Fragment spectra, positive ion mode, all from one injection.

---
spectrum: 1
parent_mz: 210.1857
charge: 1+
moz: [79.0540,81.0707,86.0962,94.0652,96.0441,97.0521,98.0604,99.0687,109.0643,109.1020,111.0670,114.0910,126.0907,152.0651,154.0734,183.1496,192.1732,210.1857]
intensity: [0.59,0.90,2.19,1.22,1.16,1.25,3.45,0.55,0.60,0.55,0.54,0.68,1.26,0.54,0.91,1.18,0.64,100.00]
ann: ["C6H7+","C6H9+","C5H12N+","C6H8N+","C5H6NO+",null,"C5H8NO+",null,"C7H9O+","C8H13+",null,"C6H12NO+","C7H12NO+",null,null,null,"C13H22N+","precursor"]
Interpretation: Tentative composition C13H24NO+. It comes off at 3.6 min.

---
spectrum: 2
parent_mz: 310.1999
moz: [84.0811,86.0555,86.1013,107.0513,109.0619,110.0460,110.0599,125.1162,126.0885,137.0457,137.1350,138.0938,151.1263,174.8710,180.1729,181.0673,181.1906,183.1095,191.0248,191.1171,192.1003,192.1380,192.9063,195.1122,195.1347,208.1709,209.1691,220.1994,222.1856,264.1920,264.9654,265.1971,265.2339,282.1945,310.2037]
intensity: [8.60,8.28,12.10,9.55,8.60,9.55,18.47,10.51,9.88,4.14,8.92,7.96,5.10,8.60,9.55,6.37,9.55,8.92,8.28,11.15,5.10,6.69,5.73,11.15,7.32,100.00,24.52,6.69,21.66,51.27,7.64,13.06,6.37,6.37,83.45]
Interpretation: Unknown. It comes off at 3.8 min.

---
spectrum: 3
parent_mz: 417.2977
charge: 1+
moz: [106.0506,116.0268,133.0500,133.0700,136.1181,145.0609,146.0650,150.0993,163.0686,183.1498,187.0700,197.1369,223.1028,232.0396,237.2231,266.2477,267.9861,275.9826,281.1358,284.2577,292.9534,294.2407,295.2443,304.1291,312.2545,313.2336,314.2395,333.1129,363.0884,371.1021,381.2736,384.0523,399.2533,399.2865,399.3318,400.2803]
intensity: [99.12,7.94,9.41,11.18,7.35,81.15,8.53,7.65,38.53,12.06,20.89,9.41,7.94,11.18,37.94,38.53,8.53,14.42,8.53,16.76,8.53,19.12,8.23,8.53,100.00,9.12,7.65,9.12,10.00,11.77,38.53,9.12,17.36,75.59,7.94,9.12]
ann: ["C3H8NO3+",null,"C5H9O4+",null,null,"C5H9N2O3+",null,null,null,"C10H19N2O+","C7H11N2O4+",null,null,null,null,"C17H32NO+",null,null,null,"C17H34NO2+",null,"C18H32NO2+",null,null,"C18H34NO3+",null,null,null,null,null,"C21H37N2O4+",null,null,"C21H39N2O5+",null,null]
Interpretation: Likely formula C21H40N2O6 ([M+H]+, ion C21H41N2O6+). Class: Carboxylic acids and derivatives. It comes off at 4.5 min.
Ranked candidates for C21H40N2O6 [M+H]+: 20% CCCCCCCCCCCCCC(O)CC(=O)NCC(=O)NC(CO)C(=O)O (in silico); 4% CC(C)CCCCCCCCCCC(O)CC(=O)NCC(=O)NC(CO)C(=O)O (in silico); 76% something else

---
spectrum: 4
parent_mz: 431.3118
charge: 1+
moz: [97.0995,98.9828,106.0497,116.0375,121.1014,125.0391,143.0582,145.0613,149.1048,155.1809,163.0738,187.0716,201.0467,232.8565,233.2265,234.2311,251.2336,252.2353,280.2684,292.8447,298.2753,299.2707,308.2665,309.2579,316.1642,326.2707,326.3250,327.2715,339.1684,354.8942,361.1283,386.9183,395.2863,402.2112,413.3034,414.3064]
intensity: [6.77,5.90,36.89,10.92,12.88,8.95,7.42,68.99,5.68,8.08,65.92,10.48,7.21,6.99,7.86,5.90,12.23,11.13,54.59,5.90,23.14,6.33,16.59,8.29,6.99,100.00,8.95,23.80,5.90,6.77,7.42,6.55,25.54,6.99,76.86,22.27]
ann: [null,null,"C3H8NO3+","C7H4N2+•","C9H13+",null,null,"C5H9N2O3+",null,null,"C10H11O2+","C7H11N2O4+",null,null,"C17H29+",null,null,null,null,null,"C18H36NO2+","C17H35N2O2+",null,null,null,"C19H36NO3+",null,null,null,null,null,null,null,null,null,null]
Interpretation: Likely formula C22H42N2O6 ([M+H]+, ion C22H43N2O6+). Class: Carboxylic acids and derivatives. It comes off at 4.7 min.
Ranked candidates for C22H42N2O6 [M+H]+: 46% N-3-hydroxy-13-methyl-hexadecanoyl glycyl-serine, CC(C)CCCCCCCCCCCC(O)CC(=O)NCC(=O)NC(CO)C(=O)O; 4% CCCCCCCCCCCCCCC(O)CC(=O)NCC(=O)NC(CO)C(=O)O (in silico); 50% something else

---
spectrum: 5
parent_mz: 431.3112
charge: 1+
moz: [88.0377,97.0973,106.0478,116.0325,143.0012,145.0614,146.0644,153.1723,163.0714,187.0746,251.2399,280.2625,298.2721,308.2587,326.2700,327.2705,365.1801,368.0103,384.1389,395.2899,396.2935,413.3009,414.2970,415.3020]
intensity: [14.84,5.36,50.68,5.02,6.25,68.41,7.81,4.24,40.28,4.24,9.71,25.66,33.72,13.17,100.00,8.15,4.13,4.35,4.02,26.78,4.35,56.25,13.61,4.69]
ann: [null,null,null,null,null,"C5H9N2O3+",null,null,"C5H11N2O4+","C12H11O2+",null,"C18H34NO+","C18H36NO2+","C19H34NO2+","C19H36NO3+",null,null,null,null,"C22H39N2O4+",null,"C22H41N2O5+",null,null]
Interpretation: Likely formula C22H42N2O6 ([M+H]+, ion C22H43N2O6+). Class: Carboxylic acids and derivatives. It comes off at 4.8 min.
Ranked candidates for C22H42N2O6 [M+H]+: 46% N-3-hydroxy-13-methyl-hexadecanoyl glycyl-serine, CC(C)CCCCCCCCCCCC(O)CC(=O)NCC(=O)NC(CO)C(=O)O; 4% CCCCCCCCCCCCCCC(O)CC(=O)NCC(=O)NC(CO)C(=O)O (in silico); 50% something else

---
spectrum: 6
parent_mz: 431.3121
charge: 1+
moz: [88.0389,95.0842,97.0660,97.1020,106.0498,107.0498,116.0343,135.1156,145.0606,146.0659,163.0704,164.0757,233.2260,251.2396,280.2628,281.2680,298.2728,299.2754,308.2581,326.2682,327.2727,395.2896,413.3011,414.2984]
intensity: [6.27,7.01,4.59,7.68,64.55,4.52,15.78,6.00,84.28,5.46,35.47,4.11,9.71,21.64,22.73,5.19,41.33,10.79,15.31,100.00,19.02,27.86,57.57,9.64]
ann: ["C3H6NO2+","C7H11+",null,"C7H13+","C3H8NO3+","C7H7O+","C4H6NO3+","C10H15+","C5H9N2O3+",null,"C5H11N2O4+",null,"C17H29+",null,"C18H34NO+",null,"C18H36NO2+",null,"C19H34NO2+","C19H36NO3+",null,"C22H39N2O4+","C22H41N2O5+",null]
Interpretation: Likely formula C22H42N2O6 ([M+H]+, ion C22H43N2O6+). Class: Carboxylic acids and derivatives. It comes off at 4.8 min.
Ranked candidates for C22H42N2O6 [M+H]+: 46% N-3-hydroxy-13-methyl-hexadecanoyl glycyl-serine, CC(C)CCCCCCCCCCCC(O)CC(=O)NCC(=O)NC(CO)C(=O)O; 4% CCCCCCCCCCCCCCC(O)CC(=O)NCC(=O)NC(CO)C(=O)O (in silico); 50% something else

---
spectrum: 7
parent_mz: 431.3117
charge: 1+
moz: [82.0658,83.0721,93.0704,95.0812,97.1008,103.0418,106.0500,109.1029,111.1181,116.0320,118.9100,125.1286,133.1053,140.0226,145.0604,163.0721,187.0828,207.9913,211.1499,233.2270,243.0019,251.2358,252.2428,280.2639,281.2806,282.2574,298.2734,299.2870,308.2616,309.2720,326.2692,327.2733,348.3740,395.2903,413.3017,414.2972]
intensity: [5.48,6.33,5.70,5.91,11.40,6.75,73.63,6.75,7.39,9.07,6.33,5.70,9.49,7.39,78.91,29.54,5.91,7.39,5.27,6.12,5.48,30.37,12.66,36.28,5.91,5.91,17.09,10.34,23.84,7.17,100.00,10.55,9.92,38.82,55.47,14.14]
ann: ["C5H8N+",null,"C7H9+",null,"C7H13+",null,"C3H8NO3+",null,null,null,null,null,null,null,"C5H9N2O3+","C5H11N2O4+",null,null,null,"C17H29+",null,"C17H31O+",null,"C18H34NO+",null,null,"C18H36NO2+",null,null,null,"C19H36NO3+",null,null,"C22H39N2O4+","C22H41N2O5+",null]
Interpretation: Likely formula C22H42N2O6 ([M+H]+, ion C22H43N2O6+). Class: Carboxylic acids and derivatives. It comes off at 4.8 min.
Ranked candidates for C22H42N2O6 [M+H]+: 46% N-3-hydroxy-13-methyl-hexadecanoyl glycyl-serine, CC(C)CCCCCCCCCCCC(O)CC(=O)NCC(=O)NC(CO)C(=O)O; 4% CCCCCCCCCCCCCCC(O)CC(=O)NCC(=O)NC(CO)C(=O)O (in silico); 50% something else

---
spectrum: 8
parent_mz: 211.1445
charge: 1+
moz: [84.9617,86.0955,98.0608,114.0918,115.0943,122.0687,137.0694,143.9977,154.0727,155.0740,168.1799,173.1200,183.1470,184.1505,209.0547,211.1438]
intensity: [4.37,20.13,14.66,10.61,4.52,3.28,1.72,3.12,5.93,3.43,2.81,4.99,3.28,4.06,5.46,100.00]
ann: [null,"C5H12N+","C5H8NO+","C6H12NO+",null,null,"C7H9N2O+",null,"C7H10N2O2+•",null,null,null,null,null,null,"precursor"]
Interpretation: The ion is C11H19N2O2+. Class: Carboxylic acids and derivatives. It comes off at 5.1 min.
Ranked candidates for C11H18N2O2 [M+H]+: 14% CCCCC1NC(=O)C2CCCN2C1=O; 13% Cyclo(proline-leucine), CC(C)CC1NC(=O)C2CCCN2C1=O; 73% something else

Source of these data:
Organism listed for the study: Homo sapiens
Mass spectrometer: maXis
Study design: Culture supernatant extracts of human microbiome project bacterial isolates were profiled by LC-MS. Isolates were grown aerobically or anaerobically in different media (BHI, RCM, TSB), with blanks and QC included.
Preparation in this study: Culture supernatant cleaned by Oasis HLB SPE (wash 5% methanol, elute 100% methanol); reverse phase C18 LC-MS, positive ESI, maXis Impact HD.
Extract: SPE, 100% methanol elution
Method: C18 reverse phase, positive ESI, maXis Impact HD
Strain: Bacteroides dorei CL03T12C01
Material: culture supernatant
Medium: tryptic soy broth
Setting: anaerobic
Data set: HMP cultures full set
Tags: bacteria, cultures, gut
